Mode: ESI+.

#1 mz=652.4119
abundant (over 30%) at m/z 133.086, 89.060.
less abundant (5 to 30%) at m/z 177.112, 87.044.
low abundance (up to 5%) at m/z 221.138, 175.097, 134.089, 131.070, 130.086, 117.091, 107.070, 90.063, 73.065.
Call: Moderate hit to HO-PEG14-OH, OCCOCCOCCOCCOCCOCCOCCOCCOCCOCCOCCOCCOCCOCCO; C28H58O15 as [M+NH4]+. The formula is firmer than the structure. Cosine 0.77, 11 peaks. Observed at 3.1 min.
Peaks:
- 221.138 = C10H21O5+
- 177.112 = C8H17O4+
- 175.097 = C8H15O4+
- 133.086 = C6H13O3+
- 131.070 = C6H11O3+
- 117.091 = C6H13O2+
- 89.060 = C4H9O2+
- 87.044 = C4H7O2+
- 73.065 = C4H9O+

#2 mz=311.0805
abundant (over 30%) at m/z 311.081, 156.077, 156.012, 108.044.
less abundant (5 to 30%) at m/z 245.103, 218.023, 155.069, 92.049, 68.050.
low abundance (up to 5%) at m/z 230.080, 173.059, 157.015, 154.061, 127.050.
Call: [M+H]+, C12H14N4O4S, COc1cc(NS(=O)(=O)c2ccc(N)cc2)nc(OC)n1, Sulfadimethoxine [level 2]. Compound class: Benzene and substituted derivatives. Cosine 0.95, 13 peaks. Observed at 3.6 min.
Peaks:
- 311.081 = C12H15N4O4S+ precursor
- 245.103 = C12H13N4O2+
- 218.023 = C6H8N3O4S+ (piece *S(=O)(=O)Nc1cc(OC)nc(OC)n1)
- 156.077 = C6H10N3O2+ (piece *Nc1cc(OC)nc(OC)n1)
- 156.012 = C6H6NO2S+ (piece *S(=O)(=O)c1ccc(N)cc1)
- 154.061 = C6H8N3O2+ (piece *Nc1cc(OC)nc(OC)n1)
- 127.050 = C5H7N2O2+
- 108.044 = C6H6NO+
- 92.049 = C6H6N+ (piece *c1ccc(N)cc1)

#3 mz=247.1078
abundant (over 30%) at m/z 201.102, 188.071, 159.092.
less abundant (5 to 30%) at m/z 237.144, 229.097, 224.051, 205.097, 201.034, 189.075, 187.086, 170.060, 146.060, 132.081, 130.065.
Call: Level 2: N-Acetyltryptophan | C13H14N2O3 | [M+H]+ | CC(=O)NC(Cc1c[nH]c2ccccc12)C(=O)O. (Carboxylic acids and derivatives). Observed at 3.0 min.
Peaks:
- 229.097 = C13H13N2O2+
- 205.097 = C11H13N2O2+
- 201.102 = C12H13N2O+
- 188.071 = C11H10NO2+ (piece *C(Cc1c[nH]c2ccccc12)C(=O)O)
- 187.086 = C11H11N2O+
- 170.060 = C11H8NO+
- 159.092 = C10H11N2+ tryptophan immonium
- 146.060 = C9H8NO+
- 132.081 = C9H10N+ (piece *Cc1c[nH]c2ccccc12)
- 130.065 = C9H8N+ indolylmethyl (quinolinium)

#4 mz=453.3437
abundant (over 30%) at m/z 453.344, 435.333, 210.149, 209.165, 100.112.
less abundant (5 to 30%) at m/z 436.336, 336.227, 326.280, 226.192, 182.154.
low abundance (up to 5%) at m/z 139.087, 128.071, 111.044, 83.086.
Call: Ion formula C24H45N4O4+; adduct and structure open. Likely class: Lactams. Observed at 3.0 min.
Peaks:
- 453.344 = C24H45N4O4+ precursor
- 435.333 = C24H43N4O3+
- 336.227 = C18H30N3O3+
- 326.280 = C18H36N3O2+
- 226.192 = C12H24N3O+
- 210.149 = C12H20NO2+
- 209.165 = C12H21N2O+
- 182.154 = C11H20NO+
- 139.087 = C7H11N2O+
- 128.071 = C6H10NO2+
- 111.044 = C6H7O2+
- 100.112 = C6H14N+
- 83.086 = C6H11+

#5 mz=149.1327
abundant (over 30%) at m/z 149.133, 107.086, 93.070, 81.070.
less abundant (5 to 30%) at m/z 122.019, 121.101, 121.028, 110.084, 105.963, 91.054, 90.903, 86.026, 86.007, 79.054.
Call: Ion formula C11H17+; adduct and structure open. Observed at 4.4 min.
Peaks:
- 149.133 = C11H17+ precursor
- 121.101 = C9H13+
- 107.086 = C8H11+
- 93.070 = C7H9+
- 91.054 = C7H7+
- 81.070 = C6H9+
- 79.054 = C6H7+

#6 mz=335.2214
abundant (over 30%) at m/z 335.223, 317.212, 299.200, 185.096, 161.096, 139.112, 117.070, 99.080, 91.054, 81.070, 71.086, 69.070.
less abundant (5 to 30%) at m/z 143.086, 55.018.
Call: Ion formula C20H31O4+; adduct and structure open. Observed at 4.2 min.
Peaks:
- 335.223 = C20H31O4+ precursor
- 317.212 = C20H29O3+
- 299.200 = C20H27O2+
- 161.096 = C11H13O+
- 143.086 = C11H11+
- 139.112 = C9H15O+
- 117.070 = C9H9+
- 99.080 = C6H11O+
- 91.054 = C7H7+
- 81.070 = C6H9+
- 71.086 = C5H11+
- 69.070 = C5H9+
- 55.018 = C3H3O+
Candidates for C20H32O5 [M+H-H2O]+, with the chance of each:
- 15-keto-PGF2alpha (LMFA03010026), CCCCCC(=O)C=CC1C(O)CC(O)C1CC=CCCCC(=O)O, p=21%
- not listed, p=79%

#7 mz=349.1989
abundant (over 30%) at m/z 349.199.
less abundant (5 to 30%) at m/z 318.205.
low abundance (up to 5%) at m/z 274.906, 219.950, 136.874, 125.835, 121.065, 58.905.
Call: Unassigned. Observed at 4.1 min.

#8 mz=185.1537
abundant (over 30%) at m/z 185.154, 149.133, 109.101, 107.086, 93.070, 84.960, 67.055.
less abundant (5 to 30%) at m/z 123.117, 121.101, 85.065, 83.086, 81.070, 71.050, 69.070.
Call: Ion formula C11H21O2+; adduct and structure open. Observed at 4.4 min.
Peaks:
- 185.154 = C11H21O2+ precursor
- 149.133 = C11H17+
- 123.117 = C9H15+
- 121.101 = C9H13+
- 109.101 = C8H13+
- 107.086 = C8H11+
- 93.070 = C7H9+
- 85.065 = C5H9O+
- 83.086 = C6H11+
- 81.070 = C6H9+
- 71.050 = C4H7O+
- 69.070 = C5H9+
- 67.055 = C5H7+
Candidates, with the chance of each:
- undecane-2,10-dione, CC(=O)CCCCCCCC(C)=O as [M+H]+, p=11%
- 4,6-dihydroxy-9-methyldecan-2-one, CC(=O)CC(O)CC(O)CCC(C)C as [M+H-H2O]+, p=4%
- not listed, p=85%

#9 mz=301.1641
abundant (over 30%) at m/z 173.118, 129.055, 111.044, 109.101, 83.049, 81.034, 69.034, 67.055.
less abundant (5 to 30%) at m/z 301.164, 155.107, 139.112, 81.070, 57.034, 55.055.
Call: Ion formula C15H25O6+; adduct and structure open. Observed at 3.2 min.
Peaks:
- 301.164 = C15H25O6+ precursor
- 173.118 = C9H17O3+
- 155.107 = C9H15O2+
- 139.112 = C9H15O+
- 129.055 = C6H9O3+
- 111.044 = C6H7O2+
- 109.101 = C8H13+
- 83.049 = C5H7O+
- 81.070 = C6H9+
- 81.034 = C5H5O+
- 69.034 = C4H5O+
- 67.055 = C5H7+
- 57.034 = C3H5O+
- 55.055 = C4H7+

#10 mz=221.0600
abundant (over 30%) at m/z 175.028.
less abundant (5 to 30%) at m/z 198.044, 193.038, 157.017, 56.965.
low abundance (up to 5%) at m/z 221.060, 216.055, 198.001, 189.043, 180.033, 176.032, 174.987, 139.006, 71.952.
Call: Unassigned. Observed at 3.3 min.

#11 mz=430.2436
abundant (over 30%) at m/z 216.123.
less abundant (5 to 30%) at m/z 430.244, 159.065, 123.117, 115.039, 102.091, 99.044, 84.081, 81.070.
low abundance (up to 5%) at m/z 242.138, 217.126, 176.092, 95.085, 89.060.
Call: Ion formula C21H36NO8+; adduct and structure open. Likely class: Carboxylic acids and derivatives. Observed at 3.1 min.
Peaks:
- 430.244 = C21H36NO8+ precursor
- 216.123 = C10H18NO4+
- 176.092 = C7H14NO4+
- 159.065 = C7H11O4+
- 123.117 = C9H15+
- 115.039 = C5H7O3+
- 102.091 = C5H12NO+
- 99.044 = C5H7O2+
- 84.081 = C5H10N+
- 81.070 = C6H9+

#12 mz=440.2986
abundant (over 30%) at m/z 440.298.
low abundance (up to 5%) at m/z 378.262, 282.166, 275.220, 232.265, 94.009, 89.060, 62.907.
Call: No annotation. Observed at 3.9 min.

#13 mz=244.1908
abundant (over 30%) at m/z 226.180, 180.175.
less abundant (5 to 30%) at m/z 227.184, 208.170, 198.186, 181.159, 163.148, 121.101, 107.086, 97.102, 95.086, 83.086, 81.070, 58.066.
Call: C13H26NO3+; most likely C13H25NO3 as [M+H]+. No structure assigned. Likely class: Fatty Acyls. Observed at 4.3 min.
Peaks:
- 226.180 = C13H24NO2+
- 208.170 = C13H22NO+
- 198.186 = C12H24NO+
- 181.159 = C12H21O+
- 180.175 = C12H22N+
- 163.148 = C12H19+
- 121.101 = C9H13+
- 107.086 = C8H11+
- 97.102 = C7H13+
- 95.086 = C7H11+
- 83.086 = C6H11+
- 81.070 = C6H9+
- 58.066 = C3H8N+
Candidates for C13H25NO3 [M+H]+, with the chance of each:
- 13-amino-13-oxotridecanoic acid, NC(=O)CCCCCCCCCCCC(=O)O (in silico), p=21%
- not listed, p=79%

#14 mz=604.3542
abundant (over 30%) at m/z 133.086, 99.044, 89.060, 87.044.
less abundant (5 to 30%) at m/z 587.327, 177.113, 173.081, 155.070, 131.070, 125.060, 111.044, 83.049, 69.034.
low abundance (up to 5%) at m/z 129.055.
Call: C26H54NO14+; most likely C26H50O14 as [M+NH4]+. No structure assigned. Observed at 2.9 min.
Peaks:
- 587.327 = C26H51O14+
- 177.113 = C8H17O4+
- 173.081 = C8H13O4+
- 155.070 = C8H11O3+
- 133.086 = C6H13O3+
- 131.070 = C6H11O3+
- 129.055 = C6H9O3+
- 125.060 = C7H9O2+
- 111.044 = C6H7O2+
- 99.044 = C5H7O2+
- 89.060 = C4H9O2+
- 87.044 = C4H7O2+
- 83.049 = C5H7O+
- 69.034 = C4H5O+

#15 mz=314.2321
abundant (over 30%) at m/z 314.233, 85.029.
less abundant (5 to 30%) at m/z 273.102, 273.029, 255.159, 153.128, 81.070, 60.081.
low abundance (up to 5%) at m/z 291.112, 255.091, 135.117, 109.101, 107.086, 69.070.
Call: CAR 10:1, C17H31NO4, [M+H]+; acylcarnitine by its class-specific fragments. Observed at 4.1 min.
Peaks:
- 314.233 = C17H32NO4+ precursor
- 255.159 = C14H23O4+
- 153.128 = C10H17O+
- 85.029 = C4H5O2+
- 81.070 = C6H9+
- 60.081 = C3H10N+

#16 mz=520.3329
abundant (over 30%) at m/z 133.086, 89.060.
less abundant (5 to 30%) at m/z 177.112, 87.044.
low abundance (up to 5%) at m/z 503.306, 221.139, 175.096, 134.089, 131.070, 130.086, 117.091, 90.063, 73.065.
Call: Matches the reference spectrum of undecaethylene glycol. Formula C22H46O12, ion [M+NH4]+, structure OCCOCCOCCOCCOCCOCCOCCOCCOCCOCCOCCO. Class: Organooxygen compounds. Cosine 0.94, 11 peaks. Observed at 2.9 min.
Peaks:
- 503.306 = C22H47O12+
- 221.139 = C10H21O5+ (piece *CCOCCOCCOCCOCCO)
- 177.112 = C8H17O4+ (piece *CCOCCOCCOCCO)
- 175.096 = C8H15O4+
- 133.086 = C6H13O3+ (piece *CCOCCOCCO)
- 131.070 = C6H11O3+
- 89.060 = C4H9O2+ (piece *CCOCCO)
- 87.044 = C4H7O2+
- 73.065 = C4H9O+

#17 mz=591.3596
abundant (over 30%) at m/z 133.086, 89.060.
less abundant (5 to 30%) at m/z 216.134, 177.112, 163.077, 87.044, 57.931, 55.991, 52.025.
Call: [M+H]+ of C26H54O14: HO-PEG13-OH, OCCOCCOCCOCCOCCOCCOCCOCCOCCOCCOCCOCCOCCO. Likely class: Organooxygen compounds. Observed at 3.1 min.
Peaks:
- 177.112 = C8H17O4+ (piece *CCOCCOCCOCCO)
- 133.086 = C6H13O3+ (piece *CCOCCOCCO)
- 89.060 = C4H9O2+ (piece *CCOCCO)
- 87.044 = C4H7O2+
Candidates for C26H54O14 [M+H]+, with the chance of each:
- HO-PEG13-OH, OCCOCCOCCOCCOCCOCCOCCOCCOCCOCCOCCOCCOCCO, p=95%
- not listed, p=5%

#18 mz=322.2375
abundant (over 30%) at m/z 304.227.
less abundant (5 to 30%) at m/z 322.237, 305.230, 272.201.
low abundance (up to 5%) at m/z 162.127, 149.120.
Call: C19H32NO3+; most likely C19H31NO3 as [M+H]+. No structure assigned. Observed at 4.4 min.
Peaks:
- 322.237 = C19H32NO3+ precursor
- 304.227 = C19H30NO2+
- 272.201 = C18H26NO+

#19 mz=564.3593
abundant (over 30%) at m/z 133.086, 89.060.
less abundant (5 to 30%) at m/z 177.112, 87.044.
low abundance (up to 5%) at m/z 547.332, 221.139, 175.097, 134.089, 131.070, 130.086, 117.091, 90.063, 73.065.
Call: C24H50O13, seen as [M+NH4]+. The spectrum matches dodecaethylene glycol, OCCOCCOCCOCCOCCOCCOCCOCCOCCOCCOCCOCCO (MSI level 2). (Organic oxygen compounds / Organooxygen compounds). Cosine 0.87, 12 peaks. Observed at 2.9 min.
Peaks:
- 547.332 = C24H51O13+
- 221.139 = C10H21O5+ (piece *CCOCCOCCOCCOCCO)
- 177.112 = C8H17O4+ (piece *CCOCCOCCOCCO)
- 175.097 = C8H15O4+
- 133.086 = C6H13O3+ (piece *CCOCCOCCO)
- 131.070 = C6H11O3+
- 117.091 = C6H13O2+
- 89.060 = C4H9O2+ (piece *CCOCCO)
- 87.044 = C4H7O2+
- 73.065 = C4H9O+

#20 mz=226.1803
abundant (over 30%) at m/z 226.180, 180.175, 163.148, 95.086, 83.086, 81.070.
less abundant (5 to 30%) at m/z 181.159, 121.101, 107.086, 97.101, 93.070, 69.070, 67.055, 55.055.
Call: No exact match. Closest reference: FA 13:1;O2 ([M+H-H2O]+ 227.1642), shifted by -0.9840 (+HN -O). That gives C13H24NO2+. Probably O replaced by NH (such as acid to amide); the site is not known. Treat the relationship as a lead only. Observed at 4.3 min.
Peaks:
- 226.180 = C13H24NO2+ precursor
- 181.159 = C12H21O+
- 180.175 = C12H22N+
- 163.148 = C12H19+
- 121.101 = C9H13+
- 107.086 = C8H11+
- 97.101 = C7H13+
- 95.086 = C7H11+
- 93.070 = C7H9+
- 83.086 = C6H11+
- 81.070 = C6H9+
- 69.070 = C5H9+
- 67.055 = C5H7+
- 55.055 = C4H7+

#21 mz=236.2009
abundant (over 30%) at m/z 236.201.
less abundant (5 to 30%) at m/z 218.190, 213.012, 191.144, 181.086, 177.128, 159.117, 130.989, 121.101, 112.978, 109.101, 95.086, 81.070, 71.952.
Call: Ion formula C15H26NO+; adduct and structure open. Observed at 4.4 min.
Peaks:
- 236.201 = C15H26NO+ precursor
- 218.190 = C15H24N+
- 191.144 = C13H19O+
- 177.128 = C12H17O+
- 159.117 = C12H15+
- 121.101 = C9H13+
- 109.101 = C8H13+
- 95.086 = C7H11+
- 81.070 = C6H9+

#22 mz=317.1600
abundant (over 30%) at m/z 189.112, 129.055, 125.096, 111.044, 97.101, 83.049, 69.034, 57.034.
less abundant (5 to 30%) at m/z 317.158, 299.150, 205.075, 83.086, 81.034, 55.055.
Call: Ion formula C15H25O7+; adduct and structure open. Observed at 3.1 min.
Peaks:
- 317.158 = C15H25O7+ precursor
- 299.150 = C15H23O6+
- 189.112 = C9H17O4+
- 129.055 = C6H9O3+
- 125.096 = C8H13O+
- 111.044 = C6H7O2+
- 97.101 = C7H13+
- 83.086 = C6H11+
- 83.049 = C5H7O+
- 81.034 = C5H5O+
- 69.034 = C4H5O+
- 57.034 = C3H5O+
- 55.055 = C4H7+

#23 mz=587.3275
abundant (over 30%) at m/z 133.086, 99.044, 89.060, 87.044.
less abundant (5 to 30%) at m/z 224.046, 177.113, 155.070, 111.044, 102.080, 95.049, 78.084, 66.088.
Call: Ion formula C26H51O14+; adduct and structure open. Observed at 2.9 min.
Peaks:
- 177.113 = C8H17O4+
- 155.070 = C8H11O3+
- 133.086 = C6H13O3+
- 111.044 = C6H7O2+
- 99.044 = C5H7O2+
- 95.049 = C6H7O+
- 89.060 = C4H9O2+
- 87.044 = C4H7O2+

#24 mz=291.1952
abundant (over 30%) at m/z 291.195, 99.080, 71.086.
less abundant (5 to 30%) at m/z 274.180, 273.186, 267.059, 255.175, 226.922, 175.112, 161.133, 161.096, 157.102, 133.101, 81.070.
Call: Ion formula C18H27O3+; adduct and structure open. Observed at 4.3 min.
Peaks:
- 291.195 = C18H27O3+ precursor
- 255.175 = C18H23O+
- 175.112 = C12H15O+
- 161.133 = C12H17+
- 161.096 = C11H13O+
- 157.102 = C12H13+
- 133.101 = C10H13+
- 99.080 = C6H11O+
- 81.070 = C6H9+
- 71.086 = C5H11+

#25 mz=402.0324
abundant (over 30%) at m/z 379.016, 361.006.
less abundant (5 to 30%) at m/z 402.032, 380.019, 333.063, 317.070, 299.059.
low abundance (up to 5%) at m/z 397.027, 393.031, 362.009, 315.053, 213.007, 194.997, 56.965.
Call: No annotation. Observed at 3.5 min.

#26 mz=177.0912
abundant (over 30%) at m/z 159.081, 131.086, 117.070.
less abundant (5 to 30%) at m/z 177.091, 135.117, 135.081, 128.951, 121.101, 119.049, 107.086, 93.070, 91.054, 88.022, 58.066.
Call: Ion formula C11H13O2+; adduct and structure open. Observed at 4.2 min.
Peaks:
- 177.091 = C11H13O2+ precursor
- 159.081 = C11H11O+
- 135.081 = C9H11O+
- 131.086 = C10H11+
- 121.101 = C9H13+
- 119.049 = C8H7O+
- 117.070 = C9H9+
- 107.086 = C8H11+
- 93.070 = C7H9+
- 91.054 = C7H7+

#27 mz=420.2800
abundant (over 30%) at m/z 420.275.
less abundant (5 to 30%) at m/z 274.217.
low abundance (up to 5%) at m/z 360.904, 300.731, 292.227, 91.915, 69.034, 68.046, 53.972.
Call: No annotation. Observed at 4.3 min.

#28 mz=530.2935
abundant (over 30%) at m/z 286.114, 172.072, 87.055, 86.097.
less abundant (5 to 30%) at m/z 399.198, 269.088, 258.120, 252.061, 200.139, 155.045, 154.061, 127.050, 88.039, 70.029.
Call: C22H40N7O8+; most likely C22H39N7O8 as [M+H]+. No structure assigned. Likely class: Polypeptides. Observed at 2.7 min.
Peaks:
- 399.198 = C16H27N6O6+
- 286.114 = C10H16N5O5+
- 269.088 = C10H13N4O5+
- 258.120 = C9H16N5O4+
- 252.061 = C10H10N3O5+
- 200.139 = C9H18N3O2+
- 172.072 = C6H10N3O3+
- 155.045 = C6H7N2O3+
- 154.061 = C6H8N3O2+
- 127.050 = C5H7N2O2+
- 88.039 = C3H6NO2+
- 87.055 = C3H7N2O+
- 86.097 = C5H12N+
- 70.029 = C3H4NO+

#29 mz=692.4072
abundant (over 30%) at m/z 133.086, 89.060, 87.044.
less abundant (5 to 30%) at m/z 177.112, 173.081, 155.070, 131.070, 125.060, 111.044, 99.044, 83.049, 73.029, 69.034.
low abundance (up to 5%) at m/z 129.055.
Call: C30H62NO16+; most likely C30H58O16 as [M+NH4]+. No structure assigned. Observed at 3.1 min.
Peaks:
- 177.112 = C8H17O4+
- 173.081 = C8H13O4+
- 155.070 = C8H11O3+
- 133.086 = C6H13O3+
- 131.070 = C6H11O3+
- 125.060 = C7H9O2+
- 111.044 = C6H7O2+
- 99.044 = C5H7O2+
- 89.060 = C4H9O2+
- 87.044 = C4H7O2+
- 83.049 = C5H7O+
- 73.029 = C3H5O2+
- 69.034 = C4H5O+

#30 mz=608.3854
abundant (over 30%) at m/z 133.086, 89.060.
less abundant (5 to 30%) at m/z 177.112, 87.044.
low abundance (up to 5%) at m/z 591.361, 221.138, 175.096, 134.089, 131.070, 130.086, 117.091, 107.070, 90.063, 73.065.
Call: Formula C26H54O14, ion [M+NH4]+. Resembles HO-PEG13-OH (C(COCCOCCO)OCCOCCOCCOCCOCCOCCOCCOCCOCCOCCO) but not peak for peak; possibly an isomer. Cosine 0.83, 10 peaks. Observed at 3.0 min.
Peaks:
- 221.138 = C10H21O5+
- 177.112 = C8H17O4+
- 133.086 = C6H13O3+
- 117.091 = C6H13O2+
- 89.060 = C4H9O2+
- 87.044 = C4H7O2+
- 73.065 = C4H9O+

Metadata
Sample origin: Mus musculus
MS platform: Q Exactive
Strain: C57BL/6N
Extract: methanol-water (4:1)
Treatment: sleep deprivation
Material: serum
Method: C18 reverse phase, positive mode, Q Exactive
Project: ONR Primary - plasma
Tags: sleep, GNPS, plasma, metabolomics
